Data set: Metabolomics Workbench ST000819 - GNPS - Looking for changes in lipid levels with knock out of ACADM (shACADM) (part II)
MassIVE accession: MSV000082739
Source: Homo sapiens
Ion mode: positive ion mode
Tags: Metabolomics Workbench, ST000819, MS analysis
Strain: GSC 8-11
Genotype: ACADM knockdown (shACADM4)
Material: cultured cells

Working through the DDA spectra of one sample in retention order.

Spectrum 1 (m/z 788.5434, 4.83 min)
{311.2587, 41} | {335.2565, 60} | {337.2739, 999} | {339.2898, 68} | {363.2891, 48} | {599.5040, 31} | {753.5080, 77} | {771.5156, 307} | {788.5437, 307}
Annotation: Likely formula C42H75O10P ([M+NH4]+, ion C42H79NO10P+).
Peak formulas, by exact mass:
- 311.2587: C19H35O3+
- 335.2565: C21H35O3+
- 337.2739: C21H37O3+
- 339.2898: C21H39O3+
- 363.2891: C23H39O3+
- 753.5080: C42H74O9P+ (H2O + NH3 lost)
- 771.5156: C42H76O10P+ (NH3 lost)
- 788.5437: C42H79NO10P+ (precursor)

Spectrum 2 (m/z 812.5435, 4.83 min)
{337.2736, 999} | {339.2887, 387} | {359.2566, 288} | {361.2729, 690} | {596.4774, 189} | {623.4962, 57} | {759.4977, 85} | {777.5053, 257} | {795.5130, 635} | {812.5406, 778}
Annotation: Tentative composition C44H79NO10P+.
Peak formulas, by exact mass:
- 337.2736: C21H37O3+
- 339.2887: C21H39O3+
- 359.2566: C23H35O3+
- 361.2729: C23H37O3+
- 759.4977: C44H72O8P+ (2 H2O + NH3 lost)
- 777.5053: C44H74O9P+ (H2O + NH3 lost)
- 795.5130: C44H76O10P+ (NH3 lost)
- 812.5406: C44H79NO10P+ (precursor)

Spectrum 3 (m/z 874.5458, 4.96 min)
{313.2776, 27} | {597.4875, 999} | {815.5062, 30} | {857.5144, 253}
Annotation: Lipid: PI 36:5 (C45H77O13P, [M+NH4]+). Sum composition; the individual chains are not resolved.
Peak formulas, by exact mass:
- 857.5144: C45H78O13P+ (NH3 lost)

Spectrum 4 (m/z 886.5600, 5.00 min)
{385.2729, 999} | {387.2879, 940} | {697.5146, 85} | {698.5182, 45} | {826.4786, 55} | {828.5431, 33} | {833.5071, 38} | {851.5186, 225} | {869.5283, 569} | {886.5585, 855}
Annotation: Likely formula C50H77O10P ([M+NH4]+, ion C50H81NO10P+). Likely class: Glycerophospholipids.
Peak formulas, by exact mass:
- 387.2879: C25H39O3+
- 851.5186: C50H76O9P+ (H2O + NH3 lost)
- 869.5283: C50H78O10P+ (NH3 lost)
- 886.5585: C50H81NO10P+ (precursor)

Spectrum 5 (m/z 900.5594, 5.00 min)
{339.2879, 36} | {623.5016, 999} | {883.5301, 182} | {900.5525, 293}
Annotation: Likely formula C47H79O13P ([M+NH4]+, ion C47H83NO13P+). Likely class: Glycerophospholipids.
Peak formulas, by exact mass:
- 883.5301: C47H80O13P+ (NH3 lost)
- 900.5525: C47H83NO13P+ (precursor)

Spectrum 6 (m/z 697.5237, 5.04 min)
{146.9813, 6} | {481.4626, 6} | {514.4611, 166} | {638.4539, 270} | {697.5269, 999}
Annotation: [M+Na]+ of SM 32:1;O2, C37H75N2O6P.
Peak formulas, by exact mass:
- 638.4539: C34H66NNaO6P+ (C3H9N lost)
- 697.5269: C37H75N2NaO6P+ (precursor)

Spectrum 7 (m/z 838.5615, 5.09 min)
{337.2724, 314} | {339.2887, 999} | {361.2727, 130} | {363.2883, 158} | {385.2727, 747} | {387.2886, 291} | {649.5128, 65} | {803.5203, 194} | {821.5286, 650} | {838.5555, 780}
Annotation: Tentative composition C46H81NO10P+.
Peak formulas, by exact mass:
- 337.2724: C21H37O3+
- 339.2887: C21H39O3+
- 361.2727: C23H37O3+
- 363.2883: C23H39O3+
- 387.2886: C25H39O3+
- 803.5203: C46H76O9P+ (H2O + NH3 lost)
- 821.5286: C46H78O10P+ (NH3 lost)
- 838.5555: C46H81NO10P+ (precursor)

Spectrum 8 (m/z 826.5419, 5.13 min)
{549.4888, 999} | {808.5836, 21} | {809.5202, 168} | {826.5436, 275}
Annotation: [M+NH4]+ of PI 32:1, C41H77O13P.
Peak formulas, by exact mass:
- 549.4888: C35H65O4+
- 809.5202: C41H78O13P+ (NH3 lost)
- 826.5436: C41H81NO13P+ (precursor)

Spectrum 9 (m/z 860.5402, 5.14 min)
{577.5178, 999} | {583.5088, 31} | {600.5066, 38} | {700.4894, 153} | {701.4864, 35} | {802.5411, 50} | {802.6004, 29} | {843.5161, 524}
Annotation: Composition C46H80NNaO10P+; not identified further. This ion alone may not settle the call.
Peak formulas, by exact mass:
- 843.5161: C46H77NaO10P+ (NH3 lost)

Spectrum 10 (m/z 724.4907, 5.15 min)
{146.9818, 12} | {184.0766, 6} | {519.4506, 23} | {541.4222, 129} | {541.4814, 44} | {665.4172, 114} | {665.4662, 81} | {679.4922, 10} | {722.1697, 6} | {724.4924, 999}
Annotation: Likely formula C38H72NO8P ([M+Na]+, ion C38H72NNaO8P+).
Peak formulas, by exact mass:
- 146.9818: C2H5NaO4P+
- 184.0766: C12H10NO+
- 541.4814: C33H65O5+
- 665.4172: C35H63NaO8P+ (C3H9N lost)
- 724.4924: C38H72NNaO8P+ (precursor)

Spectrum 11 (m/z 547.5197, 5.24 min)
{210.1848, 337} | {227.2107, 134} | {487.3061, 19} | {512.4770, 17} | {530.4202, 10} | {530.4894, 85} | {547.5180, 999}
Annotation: The ion is best explained as C35H67N2O2+.
Peak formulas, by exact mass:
- 210.1848: C13H24NO+
- 227.2107: C13H27N2O+
- 547.5180: C35H67N2O2+ (precursor)

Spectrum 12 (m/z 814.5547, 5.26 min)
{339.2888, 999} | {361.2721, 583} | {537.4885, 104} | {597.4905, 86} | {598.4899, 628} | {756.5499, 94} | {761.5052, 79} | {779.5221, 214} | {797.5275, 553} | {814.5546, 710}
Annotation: Likely formula C44H77O10P ([M+NH4]+, ion C44H81NO10P+).
Peak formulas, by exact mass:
- 339.2888: C21H39O3+
- 361.2721: C23H37O3+
- 537.4885: C34H65O4+
- 756.5499: C42H79NO8P+ (C2H2O2 lost)
- 779.5221: C44H76O9P+ (H2O + NH3 lost)
- 797.5275: C44H78O10P+ (NH3 lost)
- 814.5546: C44H81NO10P+ (precursor)
